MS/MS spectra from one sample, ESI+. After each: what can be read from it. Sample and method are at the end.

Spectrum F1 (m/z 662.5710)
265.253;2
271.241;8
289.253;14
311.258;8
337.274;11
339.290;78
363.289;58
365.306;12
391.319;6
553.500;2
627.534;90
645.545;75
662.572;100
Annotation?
Fragments are those of a diacylglycerol. Mass fits DG 18:1_20:3, C41H72O5, as [M+NH4]+. Eluted at 470 s.
Peak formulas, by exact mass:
  271.241 C20H31+
  289.253 C20H33O+
  311.258 C19H35O3+
  337.274 C21H37O3+
  339.290 C21H39O3+
  363.289 C23H39O3+
  365.306 C23H41O3+
  391.319 C25H43O3+
  627.534 C41H71O4+ (H2O + NH3 lost)
  645.545 C41H73O5+ (NH3 lost)
  662.572 C41H76NO5+ precursor

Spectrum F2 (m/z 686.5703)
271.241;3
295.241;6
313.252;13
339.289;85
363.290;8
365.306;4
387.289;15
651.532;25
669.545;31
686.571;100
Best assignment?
Fragments are those of a diacylglycerol. Mass fits DG 40:6, C43H72O5, as [M+NH4]+. Only the total of carbons and double bonds is known. Eluted at 470 s.
Peak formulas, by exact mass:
  295.241 C22H31+
  313.252 C22H33O+
  339.289 C21H39O3+
  363.290 C23H39O3+
  365.306 C23H41O3+
  387.289 C25H39O3+
  651.532 C43H71O4+ (H2O + NH3 lost)
  669.545 C43H73O5+ (NH3 lost)
  686.571 C43H76NO5+ precursor

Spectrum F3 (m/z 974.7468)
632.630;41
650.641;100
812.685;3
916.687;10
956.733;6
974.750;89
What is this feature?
[M+H]+ of Hex2Cer 42:1;O2, C54H103NO13. Confidence 0.92. Eluted at 472 s.
Peak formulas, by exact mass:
  632.630 C42H82NO2+
  650.641 C42H84NO3+
  916.687 C51H96O13+•
  956.733 C54H102NO12+ (H2O lost)
  974.750 C54H104NO13+ precursor

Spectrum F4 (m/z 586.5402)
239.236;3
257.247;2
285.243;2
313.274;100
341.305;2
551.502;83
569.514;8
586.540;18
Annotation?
Level 3: DG 16:0_16:0 | C35H68O5 | [M+NH4]+. Branching and the place of the chain on the backbone are not determined. Eluted at 472 s.
Peak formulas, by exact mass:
  313.274 C19H37O3+
  551.502 C35H67O4+ (H2O + NH3 lost)
  569.514 C35H69O5+ (NH3 lost)
  586.540 C35H72NO5+ precursor

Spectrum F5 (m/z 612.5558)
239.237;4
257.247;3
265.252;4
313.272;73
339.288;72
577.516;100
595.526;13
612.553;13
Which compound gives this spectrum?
[M+NH4]+ of DG 16:0_18:1, C37H70O5 (rule-based lipid annotation). Chain lengths come from the fragments; sn-positions and double-bond positions are open. Eluted at 475 s.
Peak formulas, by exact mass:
  265.252 C18H33O+
  313.272 C19H37O3+
  339.288 C21H39O3+
  577.516 C37H69O4+ (H2O + NH3 lost)
  595.526 C37H71O5+ (NH3 lost)
  612.553 C37H74NO5+ precursor

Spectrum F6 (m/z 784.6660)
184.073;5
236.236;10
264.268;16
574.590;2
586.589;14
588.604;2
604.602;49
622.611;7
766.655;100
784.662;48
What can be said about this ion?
Ion C46H90NO8+, likely [M+H]+ of C46H89NO8; structure open. Class: Sphingolipids. Confidence 1.00. Eluted at 476 s.
Peak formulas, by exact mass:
  236.236 C16H30N+
  264.268 C18H34N+
  586.589 C40H76NO+
  604.602 C40H78NO2+
  622.611 C40H80NO3+
  766.655 C46H88NO7+ (H2O lost)
  784.662 C46H90NO8+ precursor

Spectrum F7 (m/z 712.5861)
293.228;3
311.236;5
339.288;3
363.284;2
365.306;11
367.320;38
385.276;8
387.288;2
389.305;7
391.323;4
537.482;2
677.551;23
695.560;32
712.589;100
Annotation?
Ion formula C45H78NO5+; adduct and structure open. Class: Glycerolipids. Confidence 0.95. Eluted at 479 s.
Peak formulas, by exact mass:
  311.236 C22H31O+
  339.288 C21H39O3+
  365.306 C23H41O3+
  367.320 C23H43O3+
  385.276 C28H35N+•
  387.288 C25H39O3+
  389.305 C25H41O3+
  677.551 C45H73O4+ (H2O + NH3 lost)
  695.560 C45H75O5+ (NH3 lost)
  712.589 C45H78NO5+ precursor

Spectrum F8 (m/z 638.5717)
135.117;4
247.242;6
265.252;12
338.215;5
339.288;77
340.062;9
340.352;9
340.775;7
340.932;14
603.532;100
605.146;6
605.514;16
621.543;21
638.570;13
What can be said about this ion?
Head-group and chain ions give diacylglycerol: DG 18:1_18:1, C39H72O5, [M+NH4]+. Chain lengths come from the fragments; sn-positions and double-bond positions are open. Eluted at 481 s.
Peak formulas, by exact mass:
  247.242 C18H31+
  265.252 C18H33O+
  339.288 C21H39O3+
  603.532 C39H71O4+ (H2O + NH3 lost)
  621.543 C39H73O5+ (NH3 lost)
  638.570 C39H76NO5+ precursor

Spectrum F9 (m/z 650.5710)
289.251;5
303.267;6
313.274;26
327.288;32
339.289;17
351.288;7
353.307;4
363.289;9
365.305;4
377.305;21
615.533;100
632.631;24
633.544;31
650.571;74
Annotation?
Level 3: DG 37:3 | C40H72O5 | [M+NH4]+. Sum composition; the individual chains are not resolved. Eluted at 481 s.
Peak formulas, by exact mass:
  289.251 C20H33O+
  303.267 C21H35O+
  313.274 C19H37O3+
  327.288 C20H39O3+
  339.289 C21H39O3+
  351.288 C22H39O3+
  363.289 C23H39O3+
  377.305 C24H41O3+
  615.533 C40H71O4+ (H2O + NH3 lost)
  633.544 C40H73O5+ (NH3 lost)
  650.571 C40H76NO5+ precursor

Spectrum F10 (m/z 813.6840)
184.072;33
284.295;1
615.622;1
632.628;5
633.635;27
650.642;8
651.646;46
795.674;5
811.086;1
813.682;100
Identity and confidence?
Lipid: SM 42:2;O2 (C47H93N2O6P, [M+H]+). Only the total of carbons and double bonds is known. Eluted at 482 s.
Peak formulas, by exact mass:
  184.072 C5H15NO4P+
  633.635 C46H81+
  650.642 C42H84NO3+
  651.646 C46H83O+
  795.674 C47H92N2O5P+ (H2O lost)
  813.682 C47H94N2O6P+ precursor

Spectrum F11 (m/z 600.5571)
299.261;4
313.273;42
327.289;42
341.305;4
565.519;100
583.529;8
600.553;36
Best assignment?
Level 3: DG 16:0_17:0 | C36H70O5 | [M+NH4]+. Eluted at 482 s.
Peak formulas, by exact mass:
  313.273 C19H37O3+
  327.289 C20H39O3+
  565.519 C36H69O4+ (H2O + NH3 lost)
  583.529 C36H71O5+ (NH3 lost)
  600.553 C36H74NO5+ precursor

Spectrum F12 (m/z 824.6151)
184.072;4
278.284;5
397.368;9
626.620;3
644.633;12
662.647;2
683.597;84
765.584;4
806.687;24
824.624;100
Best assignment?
PE 42:4, C47H86NO8P, [M+H]+; phosphatidylethanolamine by its class-specific fragments. Eluted at 483 s.
Peak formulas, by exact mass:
  278.284 C19H36N+
  397.368 C25H49O3+
  644.633 C43H82NO2+
  683.597 C45H79O4+
  824.624 C47H87NO8P+ precursor

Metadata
Sample origin: Homo sapiens
Study design: Lipidomics of HuH-7_Lok liver cells with stable overexpression of NAFLD-associated genes (TM6SF2 wild type and E167K variant) or antisense knockdown, grown in delipidated serum medium and loaded with oleic acid. The design compares variant and wild-type overexpression with vector controls, and knockdown with scrambled controls.
Method: positive mode QTOF
Medium: delipidated serum DMEM
Material: cells
Genotype: mock
Time: 24 hours
Strain: HuH-7_Lok
Dose: 200 uM
Treatment: BSA-oleic acid
Title: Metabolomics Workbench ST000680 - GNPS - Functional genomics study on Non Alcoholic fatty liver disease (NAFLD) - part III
Keywords: Metabolomics Workbench, ST000680, MS analysis
Repository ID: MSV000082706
